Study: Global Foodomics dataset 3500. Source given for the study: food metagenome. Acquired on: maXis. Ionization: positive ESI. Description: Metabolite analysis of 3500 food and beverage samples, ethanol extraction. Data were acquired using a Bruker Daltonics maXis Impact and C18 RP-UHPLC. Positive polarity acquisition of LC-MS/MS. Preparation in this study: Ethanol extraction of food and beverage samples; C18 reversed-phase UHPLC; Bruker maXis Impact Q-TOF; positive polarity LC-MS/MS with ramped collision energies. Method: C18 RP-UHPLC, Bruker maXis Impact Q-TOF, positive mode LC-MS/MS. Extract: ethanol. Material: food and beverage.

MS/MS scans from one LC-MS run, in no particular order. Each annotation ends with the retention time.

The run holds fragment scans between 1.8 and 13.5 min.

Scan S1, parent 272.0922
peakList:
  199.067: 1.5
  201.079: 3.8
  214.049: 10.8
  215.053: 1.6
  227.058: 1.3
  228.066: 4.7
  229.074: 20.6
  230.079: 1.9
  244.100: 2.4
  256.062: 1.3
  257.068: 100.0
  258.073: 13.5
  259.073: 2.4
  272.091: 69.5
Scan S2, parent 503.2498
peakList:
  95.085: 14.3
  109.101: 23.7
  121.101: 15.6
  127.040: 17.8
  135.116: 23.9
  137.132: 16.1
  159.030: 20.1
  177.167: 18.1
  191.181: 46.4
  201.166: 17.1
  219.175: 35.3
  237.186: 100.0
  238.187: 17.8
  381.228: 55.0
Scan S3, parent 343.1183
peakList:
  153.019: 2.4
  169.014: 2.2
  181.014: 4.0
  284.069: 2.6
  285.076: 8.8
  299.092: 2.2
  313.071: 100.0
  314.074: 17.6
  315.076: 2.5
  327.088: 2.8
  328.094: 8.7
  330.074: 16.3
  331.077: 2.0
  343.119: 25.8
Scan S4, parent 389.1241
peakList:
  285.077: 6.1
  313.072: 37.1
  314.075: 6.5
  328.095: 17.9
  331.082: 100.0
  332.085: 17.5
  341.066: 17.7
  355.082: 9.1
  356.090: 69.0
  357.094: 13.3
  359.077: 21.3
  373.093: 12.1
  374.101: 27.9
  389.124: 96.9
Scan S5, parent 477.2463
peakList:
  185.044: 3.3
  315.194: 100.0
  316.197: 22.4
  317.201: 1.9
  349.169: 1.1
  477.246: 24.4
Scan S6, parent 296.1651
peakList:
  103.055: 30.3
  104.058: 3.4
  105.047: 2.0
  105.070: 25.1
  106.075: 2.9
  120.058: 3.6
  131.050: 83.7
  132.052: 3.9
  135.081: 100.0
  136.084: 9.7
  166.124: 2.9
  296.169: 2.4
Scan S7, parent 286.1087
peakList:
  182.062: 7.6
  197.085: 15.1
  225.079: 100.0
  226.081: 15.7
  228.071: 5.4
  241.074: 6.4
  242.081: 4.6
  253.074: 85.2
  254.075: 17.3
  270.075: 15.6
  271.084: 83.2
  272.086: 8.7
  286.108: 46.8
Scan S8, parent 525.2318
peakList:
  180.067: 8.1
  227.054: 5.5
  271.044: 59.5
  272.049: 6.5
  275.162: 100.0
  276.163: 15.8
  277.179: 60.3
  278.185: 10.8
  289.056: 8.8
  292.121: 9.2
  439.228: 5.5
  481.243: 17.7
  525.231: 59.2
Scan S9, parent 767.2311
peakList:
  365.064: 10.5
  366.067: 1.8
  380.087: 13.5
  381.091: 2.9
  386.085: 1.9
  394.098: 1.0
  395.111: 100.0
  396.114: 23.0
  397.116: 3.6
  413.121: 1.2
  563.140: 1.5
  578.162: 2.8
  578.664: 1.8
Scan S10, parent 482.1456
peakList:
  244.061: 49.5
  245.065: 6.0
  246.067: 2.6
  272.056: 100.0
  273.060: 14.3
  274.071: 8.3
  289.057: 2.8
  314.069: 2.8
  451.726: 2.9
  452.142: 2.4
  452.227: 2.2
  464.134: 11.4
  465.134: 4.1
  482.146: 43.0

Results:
S1 (272.0922): C15H14NO4+; most likely C15H13NO4 as [M+H]+. No structure assigned. tR 5.6 min.
Candidates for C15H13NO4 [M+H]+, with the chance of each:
6,8-dimethoxy-3-methyl-9H-carbazole-1,4-dione, COc1cc(OC)c2[nH]c3c(c2c1)C(=O)C(C)=CC3=O, p=0.10
5,7-dimethoxy-3-methyl-9H-carbazole-1,4-dione, COc1cc(OC)c2c3c([nH]c2c1)C(=O)C=C(C)C3=O, p=0.07
3,6-dimethoxy-2-methyl-9H-carbazole-1,4-dione, COC1=C(C)C(=O)c2[nH]c3ccc(OC)cc3c2C1=O, p=0.04
8-hydroxy-3,7-dimethoxy-4-methylindeno[1,2-b]pyridin-5-one, COc1cc2c(cc1O)-c1ncc(OC)c(C)c1C2=O, p=0.03
not listed, p=0.76
Peaks:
228.066: C13H10NO3+ (loss of C2H4O)
229.074: C13H11NO3+•
257.068: C14H11NO4+•
272.091: C15H14NO4+ (precursor)
S2 (503.2498): Ion formula C24H39O11+; adduct and structure open. tR 5.4 min.
Peaks:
95.085: C7H11+
109.101: C8H13+
121.101: C9H13+
127.040: C6H7O3+
137.132: C10H17+
159.030: C6H7O5+
219.175: C15H23O+
237.186: C15H25O2+
381.228: C21H33O6+
S3 (343.1183): Formula C19H18O6, ion [M+H]+. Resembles 6-Demethoxytangeretin (COc1ccc(-c2cc(=O)c3c(OC)cc(OC)c(OC)c3o2)cc1) but not peak for peak; possibly an isomer. Belongs to Phenylpropanoids and polyketides > Flavonoids. tR 5.5 min.
Peaks:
153.019: C7H5O4+
181.014: C8H5O5+
285.076: C16H13O5+ (loss of C3H6O)
299.092: C17H15O5+ (loss of C2H4O)
313.071: C17H13O6+ (loss of C2H6)
327.088: C18H15O6+ (loss of CH4)
343.119: C19H19O6+ (precursor)
S4 (389.1241): [M+H]+ of C20H20O8. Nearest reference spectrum Artemetin, o1c(-c2ccc(OC)c(OC)c2)c(OC)c(=O)c2c(O)c(OC)c(OC)cc12; the fit is partial, so an isomer is as likely. (Phenylpropanoids and polyketides / Flavonoids). tR 5.8 min.
Peaks:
285.077: C16H13O5+
313.072: C17H13O6+ (loss of C3H8O2)
328.095: C18H16O6+•
331.082: C17H15O7+ (loss of C3H6O)
341.066: C18H13O7+ (loss of C2H8O)
355.082: C19H15O7+ (loss of CH6O)
356.090: C19H16O7+•
359.077: C18H15O8+ (loss of C2H6)
373.093: C19H17O8+ (loss of CH4)
374.101: C19H18O8+•
389.124: C20H21O8+ (precursor)
S5 (477.2463): C24H38NaO8+; most likely C24H38O8 as [M+Na]+. No structure assigned. Estimated probability 0.99. tR 5.6 min.
Peaks:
315.194: C18H28NaO3+
477.246: C24H38NaO8+ (precursor)
S6 (296.1651): Ion formula C19H22NO2+; adduct and structure open. Likely class: Cinnamic acids and derivatives. tR 6.1 min.
Peaks:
103.055: C8H7+
105.070: C8H9+
131.050: C9H7O+
135.081: C9H11O+
S7 (286.1087): [M+H]+ of 2-hydroxy-1,3-dimethoxy-10-methylacridin-9-one (C16H15NO4); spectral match. COc1cc2c(c(OC)c1O)c(=O)c1ccccc1n2C. (Organoheterocyclic compounds > Quinolines and derivatives). tR 5.6 min.
Peaks:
182.062: C12H8NO+
225.079: C14H11NO2+•
242.081: C14H12NO3+ (loss of C2H4O)
253.074: C15H11NO3+•
286.108: C16H16NO4+ (precursor)
S8 (525.2318): C24H38NaO11+; most likely C24H38O11 as [M+Na]+. No structure assigned. tR 5.4 min.
Peaks:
227.054: C8H12NaO6+
271.044: C9H12NaO8+
275.162: C15H24NaO3+
277.179: C15H26NaO3+
289.056: C11H13O9+
481.243: C23H38NaO9+ (loss of CO2)
525.231: C24H38NaO11+ (precursor)
S9 (767.2311): Ion formula C40H40NaO14+; adduct and structure open. Likely class: Flavonoids. tR 6.1 min.
Peaks:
365.064: C18H14NaO7+
380.087: C19H17NaO7+•
395.111: C20H20NaO7+
S10 (482.1456): C25H24NO9+; most likely C25H23NO9 as [M+H]+. No structure assigned. Likely class: Benzodioxanes. tR 5.3 min.
Peaks:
244.061: C13H10NO4+
272.056: C14H10NO5+
464.134: C25H22NO8+ (loss of H2O)
482.146: C25H24NO9+ (precursor)
